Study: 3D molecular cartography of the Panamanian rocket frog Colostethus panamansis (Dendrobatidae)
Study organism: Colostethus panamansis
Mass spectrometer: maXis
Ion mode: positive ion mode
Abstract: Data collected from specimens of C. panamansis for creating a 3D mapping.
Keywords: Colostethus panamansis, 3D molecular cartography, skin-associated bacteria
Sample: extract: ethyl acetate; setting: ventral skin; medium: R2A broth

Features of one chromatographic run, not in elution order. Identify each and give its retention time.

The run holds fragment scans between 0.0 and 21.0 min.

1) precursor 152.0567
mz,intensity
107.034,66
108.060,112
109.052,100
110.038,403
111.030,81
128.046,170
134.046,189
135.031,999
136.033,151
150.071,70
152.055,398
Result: [M+H]+, C5H5N5O, Nc1nc(=O)c2[nH]cnc2[nH]1, guanine [level 2]. Class: Organoheterocyclic compounds > Imidazopyrimidines. It comes off at 1.33 min.
Annotated peaks: 152.055: precursor; 135.031: C5H3N4O+ (loss of NH3); 134.046: C5H4N5+ (loss of H2O); 109.052: C4H5N4+ (loss of HNCO)

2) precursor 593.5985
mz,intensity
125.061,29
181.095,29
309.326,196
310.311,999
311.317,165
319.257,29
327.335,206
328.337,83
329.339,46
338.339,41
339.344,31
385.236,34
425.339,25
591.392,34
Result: Ion C38H77N2O2+, likely [M+H]+ of C38H76N2O2; structure open. Class: Fatty Acyls. Confidence 0.95. It comes off at 19.77 min.
Candidates for C38H76N2O2 [M+H]+, with the chance of each: CCCCCCCCCCCCCCCCCC(=O)NCCNC(=O)CCCCCCCCCCCCCCCCC, p=60%; something else, p=40%
Annotated peaks: 338.339: C22H44NO+; 327.335: C20H43N2O+; 310.311: C20H40NO+; 309.326: C20H41N2+

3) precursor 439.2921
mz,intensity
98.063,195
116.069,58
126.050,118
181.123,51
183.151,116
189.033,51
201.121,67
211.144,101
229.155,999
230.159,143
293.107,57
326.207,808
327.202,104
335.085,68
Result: Ion C22H39N4O5+, likely [M+H]+ of C22H38N4O5; structure open. Class: Polypeptides. Confidence 0.91. It comes off at 8.30 min.
Candidates for C22H38N4O5 [M+H]+, with the chance of each: CC(C)CC(N)C(=O)N1CCCC1C(=O)N1CCCC1C(=O)NC(CC(C)C)C(=O)O, p=13%; CCC(C)C(N)C(=O)N1CCCC1C(=O)N1CCCC1C(=O)NC(CC(C)C)C(=O)O (in silico), p=6%; CCC(C)C(N)C(=O)N1CCCC1C(=O)N1CCCC1C(=O)NC(C(=O)O)C(C)CC (in silico), p=5%; CCC(C)C(NC(=O)C1CCCN1C(=O)C1CCCN1C(=O)C(N)CC(C)C)C(=O)O (in silico), p=4%; something else, p=72%
Annotated peaks: 327.202: C15H27N4O4+ (loss of C7H12O); 326.207: C16H28N3O4+ (loss of C6H11NO); 229.155: C11H21N2O3+; 211.144: C11H19N2O2+; 183.151: C10H19N2O+; 181.123: C11H17O2+

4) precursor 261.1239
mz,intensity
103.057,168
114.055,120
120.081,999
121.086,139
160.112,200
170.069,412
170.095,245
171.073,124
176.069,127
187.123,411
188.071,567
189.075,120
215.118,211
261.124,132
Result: Composition C14H17N2O3+; not identified further. Class: Carboxylic acids and derivatives. Confidence 1.00. It comes off at 8.47 min.
Annotated peaks: 261.124: precursor; 215.118: C13H15N2O+ (loss of CH2O2); 188.071: C11H10NO2+ (loss of C3H7NO); 187.123: C12H15N2+ (loss of C2H2O3); 176.069: C10H10NO2+ (loss of C4H7NO); 170.095: C12H12N+ (loss of C2H5NO3); 160.112: C11H14N+ (loss of C3H3NO3); 120.081: C8H10N+ (loss of C6H7NO3); 114.055: C5H8NO2+ (loss of C9H9NO)

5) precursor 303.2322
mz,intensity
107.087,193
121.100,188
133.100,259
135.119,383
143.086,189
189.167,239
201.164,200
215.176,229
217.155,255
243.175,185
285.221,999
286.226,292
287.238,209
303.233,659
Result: Composition C20H31O2+; not identified further. Confidence 0.99. It comes off at 11.66 min.
Annotated peaks: 303.233: precursor; 285.221: C20H29O+ (loss of H2O); 243.175: C17H23O+ (loss of C3H8O); 201.164: C15H21+ (loss of C5H10O2); 143.086: C11H11+ (loss of C9H20O2); 135.119: C10H15+ (loss of C10H16O2); 133.100: C10H13+ (loss of C10H18O2); 121.100: C9H13+ (loss of C11H18O2); 107.087: C8H11+ (loss of C12H20O2)

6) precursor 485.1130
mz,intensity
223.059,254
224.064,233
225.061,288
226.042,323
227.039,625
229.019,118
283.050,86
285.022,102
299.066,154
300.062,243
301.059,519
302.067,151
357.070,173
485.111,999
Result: Composition C23H21F3N2NaO3S+; not identified further. Another ion of the same compound would help confirm this. Confidence 0.90. It comes off at 11.64 min.

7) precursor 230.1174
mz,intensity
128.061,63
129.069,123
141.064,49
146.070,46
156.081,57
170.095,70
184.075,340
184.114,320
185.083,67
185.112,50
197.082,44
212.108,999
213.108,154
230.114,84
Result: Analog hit: 2-hydroxy-1-phenyl-5,6,7,8-tetrahydropyrrolizin-3-one | O=C1C(=O)N2CCCC2C1c1ccccc1 | [M+H]+ | delta +14.0157 | +CH2. That gives C14H15NO2 ([M+H]+). Probably one more CH2 (methylated form or homolog); the site is not known. The formula is firmer than the structure. It comes off at 10.19 min.
Annotated peaks: 212.108: C14H14NO+ (loss of H2O); 184.114: C13H14N+ (loss of CH2O2); 184.075: C12H10NO+ (loss of C2H6O); 170.095: C12H12N+ (loss of C2H4O2); 156.081: C11H10N+ (loss of C3H6O2); 129.069: C10H9+ (loss of C4H7NO2)

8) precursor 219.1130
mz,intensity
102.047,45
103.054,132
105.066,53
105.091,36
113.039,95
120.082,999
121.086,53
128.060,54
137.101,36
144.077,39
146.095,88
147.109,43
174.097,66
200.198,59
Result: Ion C12H15N2O2+, likely [M+H]+ of C12H14N2O2; structure open. Class: Carboxylic acids and derivatives. Confidence 0.94. It comes off at 8.58 min.
Candidates for C12H14N2O2 [M+H]+, with the chance of each: Cyclo(L-Phe-Ala), CC1NC(=O)C(Cc2ccccc2)NC1=O, p=45%; something else, p=55%
Annotated peaks: 146.095: C10H12N+ (loss of C2H3NO2); 120.082: C8H10N+ (loss of C4H5NO2); 113.039: C9H5+ (loss of C3H10N2O2); 105.066: C3H9N2O2+ (loss of C9H6); 103.054: C8H7+ (loss of C4H8N2O2)

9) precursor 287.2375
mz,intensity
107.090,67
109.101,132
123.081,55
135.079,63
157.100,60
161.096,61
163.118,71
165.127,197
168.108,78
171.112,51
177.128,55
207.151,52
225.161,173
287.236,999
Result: Composition C20H31O+; not identified further. Confidence 0.97. It comes off at 12.37 min.
Candidates for C20H30O [M+H]+, with the chance of each: CC(C=CC=C(C)CCC1=C(C)CCCC1(C)C)=CC=O, p=8%; CC1=CCCC(C=O)=CC2C(CCC(C)=CCC1)C2(C)C, p=4%; something else, p=88%
Annotated peaks: 287.236: precursor; 225.161: C17H21+ (loss of C3H10O); 177.128: C12H17O+ (loss of C8H14); 165.127: C11H17O+ (loss of C9H14); 161.096: C11H13O+ (loss of C9H18); 157.100: C12H13+ (loss of C8H18O); 135.079: C9H11O+ (loss of C11H20); 123.081: C8H11O+ (loss of C12H20); 109.101: C8H13+ (loss of C12H18O)

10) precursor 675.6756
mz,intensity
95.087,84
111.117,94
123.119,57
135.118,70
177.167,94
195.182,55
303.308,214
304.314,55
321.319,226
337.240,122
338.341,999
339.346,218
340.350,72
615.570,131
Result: Composition C44H87N2O2+; not identified further. Class: Fatty Acyls. Confidence 0.99. It comes off at 19.63 min.
Annotated peaks: 338.341: C22H44NO+; 321.319: C22H41O+; 303.308: C22H39+; 135.118: C10H15+; 111.117: C8H15+; 95.087: C7H11+
